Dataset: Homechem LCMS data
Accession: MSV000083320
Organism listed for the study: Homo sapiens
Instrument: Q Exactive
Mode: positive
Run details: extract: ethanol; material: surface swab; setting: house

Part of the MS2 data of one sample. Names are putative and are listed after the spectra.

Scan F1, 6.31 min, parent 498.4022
79.0549 39
81.0702 59 C6H9+
83.0859 59 C6H11+
85.1013 218 C6H13+
87.0445 48 C4H7O2+
89.0600 999 C4H9O2+
93.0700 57 C7H9+
95.0497 50 C6H7O+
95.0856 120 C7H11+
97.0648 39
97.1013 71 C7H13+
105.0697 40
107.0858 95 C8H11+
109.1016 76 C8H13+
119.0860 59 C9H11+
121.1011 66
123.0806 65
125.0964 136
133.0861 474 C6H13O3+
135.0806 43 C9H11O+
135.1171 50 C10H15+
147.1174 44 C11H15+
149.1328 45 C11H17+
177.1124 107 C8H17O4+
243.2329 58 C15H31O2+
287.2567 44
327.2026 160 C14H31O8+ (loss of C11H25N)
481.3718 153
Scan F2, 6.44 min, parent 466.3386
85.1014 185 C6H13+
89.0599 541 C4H9O2+
97.1013 23
99.0442 182 C5H7O2+
99.1171 28
101.0235 53 C4H5O3+
133.0862 133 C6H13O3+
145.0498 999 C6H9O4+
151.0970 26
155.1795 26
177.1127 65 C8H17O4+
189.0761 38
195.1229 102 C8H19O5+
233.1024 25
243.2322 77 C15H31O2+
277.1286 145
349.2953 66 C19H41O5+ (loss of C4H7NO3)
Scan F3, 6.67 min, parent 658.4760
81.0703 34
83.0858 34
85.1014 292 C6H13+
87.0442 90 C4H7O2+
89.0599 999 C4H9O2+
93.0699 23
95.0857 33
97.1012 39
99.1170 41 C7H15+
107.0858 20
109.1013 30
111.1170 23
117.0548 64 C5H9O3+
117.0911 80 C6H13O2+
125.0964 25
131.0703 23
133.0861 500 C6H13O3+
149.0962 20
155.1798 21
177.1124 138 C8H17O4+
205.1077 76 C9H17O5+
221.1384 31
243.2328 25
287.2589 22
459.2817 38
641.4852 39
658.4771 181 C32H68NO12+ precursor
Scan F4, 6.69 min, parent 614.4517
83.0858 44 C6H11+
85.1014 284 C6H13+
87.0443 78 C4H7O2+
89.0599 999 C4H9O2+
93.0701 32
95.0857 55 C7H11+
97.1014 70 C7H13+
99.1170 33
107.0857 46 C8H11+
109.1014 34
117.0548 49 C5H9O3+
117.0913 67 C6H13O2+
121.1013 33
125.0964 45
133.0861 443 C6H13O3+
135.1170 56 C10H15+
145.1015 32
163.1121 93 C11H15O+
177.1124 132 C8H17O4+
205.1072 63 C9H17O5+
227.1281 197 C12H19O4+
243.2327 32
371.2436 50
409.2598 42
415.2543 55 C18H39O10+ (loss of C12H25NO)
453.2482 43
569.4268 33
614.4501 167 C30H64NO11+ precursor
Scan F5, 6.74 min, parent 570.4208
83.0858 23
85.1014 234 C6H13+
87.0442 63 C4H7O2+
89.0599 999 C4H9O2+
95.0857 20
97.1015 32
99.1169 31
117.0548 75 C5H9O3+
117.0913 41 C6H13O2+
133.0861 492 C6H13O3+
155.1795 33
177.1123 161 C8H17O4+
205.1075 39
221.1389 24
283.1771 27
287.2584 22
327.2000 25
371.2288 124 C16H35O9+ (loss of C12H25NO)
525.4024 48 C27H57O9+ (loss of CH3NO)
570.4250 137 C28H60NO10+ precursor
Scan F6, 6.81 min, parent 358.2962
79.0547 316 C6H7+
81.0338 328 C5H5O+
81.0702 615 C6H9+
83.0859 240 C6H11+
85.1014 212 C6H13+
91.0544 166 C7H7+
93.0700 559 C7H9+
95.0493 218 C6H7O+
95.0857 999 C7H11+
97.1013 175 C7H13+
105.0700 287 C8H9+
107.0857 481 C8H11+
109.1012 275 C8H13+
113.0962 415 C7H13O+
119.0860 261 C9H11+
121.1016 653
125.0963 205
131.0857 198 C10H11+
133.1011 296 C10H13+
135.1170 186 C10H15+
139.1120 425 C9H15O+
147.1167 411 C11H15+
149.0962 294 C10H13O+
157.1013 171 C12H13+
165.1274 182 C11H17O+ (loss of C9H23NO3)
185.1174 173 C10H17O3+ (loss of C10H23NO)
193.1226 643 C12H17O2+ (loss of C8H23NO2)
277.2165 490 C18H29O2+ (loss of C2H11NO2)
Scan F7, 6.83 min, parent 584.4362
81.0702 43 C6H9+
83.0857 49 C6H11+
85.1014 224 C6H13+
87.0443 999 C4H7O2+
89.0599 674 C4H9O2+
93.0700 62 C7H9+
95.0492 27
95.0856 60 C7H11+
97.1015 33
99.0440 27
99.1168 28
103.0392 27
107.0856 35
109.1012 30
111.1169 26
117.0911 37
119.0854 23
121.1012 30
123.0805 24
125.0961 33
131.0705 47 C6H11O3+
133.0861 346 C6H13O3+
135.1171 24
163.1115 25
177.1124 119 C8H17O4+
371.2274 56 C16H35O9+
567.4497 66
584.4416 128 C29H62NO10+ precursor
Scan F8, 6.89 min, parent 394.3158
85.1014 218 C6H13+
89.0599 999 C4H9O2+
97.1013 21
99.1170 20
107.0704 57 C4H11O3+
133.0861 439 C6H13O3+
151.0967 78 C6H15O4+
177.1124 97 C8H17O4+
195.1230 586 C8H19O5+ (loss of C12H25NO)
205.1076 26
223.1180 48 C9H19O6+ (loss of C11H25N)
243.2317 26
349.2953 297 C19H41O5+ (loss of CH3NO)
Scan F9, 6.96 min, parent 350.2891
85.1013 284 C6H13+
87.0649 40
89.0599 999
91.9078 37
107.0704 69 C4H11O3+
117.0546 233 C5H9O3+
133.0860 211
137.1440 37
140.9262 42
151.0968 677 C6H15O4+ (loss of C12H25NO)
179.0919 219 C7H15O5+ (loss of C11H25N)
192.1208 45
305.2683 94 C17H37O4+ (loss of CH3NO)
Scan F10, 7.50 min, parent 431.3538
79.0544 144 C6H7+
81.0702 999 C6H9+
85.0649 149 C5H9O+
93.0700 400 C7H9+
95.0856 684 C7H11+
99.0440 113 C5H7O2+
105.0702 176 C8H9+
107.0857 402 C8H11+
109.0650 108 C7H9O+
109.1014 464 C8H13+
119.0858 237 C9H11+
121.1014 339
123.0805 239
123.1171 204 C9H15+
125.0963 282
133.1012 266 C10H13+
135.0807 104 C9H11O+
135.1169 247 C10H15+
137.1327 173 C10H17+
145.1014 193 C11H13+
147.1169 200 C11H15+
149.1329 201 C11H17+
159.1170 178 C12H15+
161.1324 194 C12H17+
173.1327 123 C13H17+
175.1485 140 C13H19+
213.1642 115 C16H21+
287.1624 165
Scan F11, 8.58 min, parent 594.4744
95.0858 87 C7H11+
101.0600 112 C5H9O2+
107.0858 116 C8H11+
109.1015 103 C8H13+
111.0806 108 C7H11O+
119.0855 86 C9H11+
121.1018 86
125.0964 294
133.1013 164 C10H13+
135.0804 144 C9H11O+
139.0752 123 C8H11O2+
139.1120 166 C9H15O+
145.1015 92 C11H13+
149.0966 275 C10H13O+
151.0755 128 C9H11O2+
151.1123 293 C10H15O+
153.0913 294 C9H13O2+
159.1174 103 C12H15+
165.0912 99 C10H13O2+
167.1068 765 C10H15O2+
169.0873 83
177.0914 135 C11H13O2+
183.1018 221 C10H15O3+
195.1018 999 C11H15O3+
213.1117 133 C11H17O4+
259.1696 98 C17H23O2+
277.1800 257 C17H25O3+
295.1912 210 C17H27O4+
Scan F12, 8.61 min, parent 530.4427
79.0545 30
81.0702 210 C6H9+
83.0494 37
85.0650 190 C5H9O+
93.0702 40
95.0491 111 C6H7O+
95.0856 65 C7H11+
105.0701 94 C8H9+
107.0857 60 C8H11+
113.0598 95 C6H9O2+
119.0860 52 C9H11+
123.0806 108
133.1015 114 C10H13+
135.0807 89 C9H11O+
147.1170 248 C11H15+
149.0964 312 C10H13O+
151.1120 173 C10H15O+
157.1016 40
165.1275 29
167.1071 105 C10H15O2+
175.1122 303 C12H15O+
193.1225 999 C12H17O2+
211.1331 84 C12H19O3+
293.9409 34
321.7036 30
370.8455 28
449.3674 41
467.3679 39

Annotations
F1 (498.4022): Ion C25H56NO8+, likely [M+NH4]+ of C25H52O8; structure open.
Possible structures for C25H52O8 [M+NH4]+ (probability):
CCCCCCCCCCCOCCOCCOCCOCCOCCOCCOCCO 10%
CCCCCCCCCC(C)OCCOCCOCCOCCOCCOCCOCCO (in silico) 3%
something else 87%
F2 (466.3386): Ion C23H48NO8+, likely [M+NH4]+ of C23H44O8; structure open.
Possible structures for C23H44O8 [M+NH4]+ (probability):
CCCCCCCCCCCOCCOCCOCCOCCOC(=O)CCC(=O)O (in silico) 20%
something else 80%
F3 (658.4760): Ion C32H68NO12+, likely [M+NH4]+ of C32H64O12; structure open. Class: Carboxylic acids and derivatives.
Possible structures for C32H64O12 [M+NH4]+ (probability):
CCCCCCCCCCCC(=O)OCCOCCOCCOCCOCCOCCOCCOCCOCCOCCO 6%
CCCCCCCCCCOCCOCCOCCOCCOCCOCCOCCOCCOCCOCCOC(C)=O 5%
CCCCCCCCCCCCOCCOCCOCCOCCOCCOCCOCCOCCOCCOCC(=O)O 4%
CCCCCCCCCCCOCCOCCOCCOCCOCCOCCOCCOCCOCCOCCC(=O)O (in silico) 3%
something else 82%
F4 (614.4517): Ion C30H64NO11+, likely [M+NH4]+ of C30H60O11; structure open.
Possible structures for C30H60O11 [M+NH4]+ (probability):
CCCCCCCCCCCOCCOCCOCCOCCOCCOCCOCCOCCOCCC(=O)O (in silico) 11%
CCCCCCCCCCCC(=O)OCCOCCOCCOCCOCCOCCOCCOCCOCCO 6%
CCCCCCCCCCCOCCOCCOCCOCCOCCOCCOCCOCCOCC(=O)OC (in silico) 6%
something else 77%
F5 (570.4208): Ion C28H60NO10+, likely [M+NH4]+ of C28H56O10; structure open.
F6 (358.2962): The ion is C20H40NO4+.
F7 (584.4362): Ion C29H62NO10+, likely [M+NH4]+ of C29H58O10; structure open.
Possible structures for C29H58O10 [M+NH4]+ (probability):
CCCCCCCCCCCOCCOCCOCCOCCOCCOCCOCCOCCC(=O)OC (in silico) 9%
CCCCCCCCCCCOCCOCCOCCOCCOCCOCCOCCOCCOC(C)=O (in silico) 6%
something else 85%
F8 (394.3158): Ion C20H44NO6+, likely [M+NH4]+ of C20H40O6; structure open.
Possible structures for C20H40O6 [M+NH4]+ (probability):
CCCCCCCCCCCOCCOCCOCCOCCOC=O (in silico) 11%
CCCCCCCCC=COCCOCCOCCOCCOCCO (in silico) 3%
something else 86%
F9 (350.2891): Ion C18H40NO5+, likely [M+NH4]+ of C18H36O5; structure open.
Possible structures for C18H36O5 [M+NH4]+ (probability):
CCCCCCCCCCCOCCOCCOCCOC=O (in silico) 15%
something else 85%
F10 (431.3538): The ion is C28H47O3+.
F11 (594.4744): Ion C35H64NO6+, likely [M+NH4]+ of C35H60O6; structure open.
F12 (530.4427): Ion C30H60NO6+, likely [M+NH4]+ of C30H56O6; structure open.
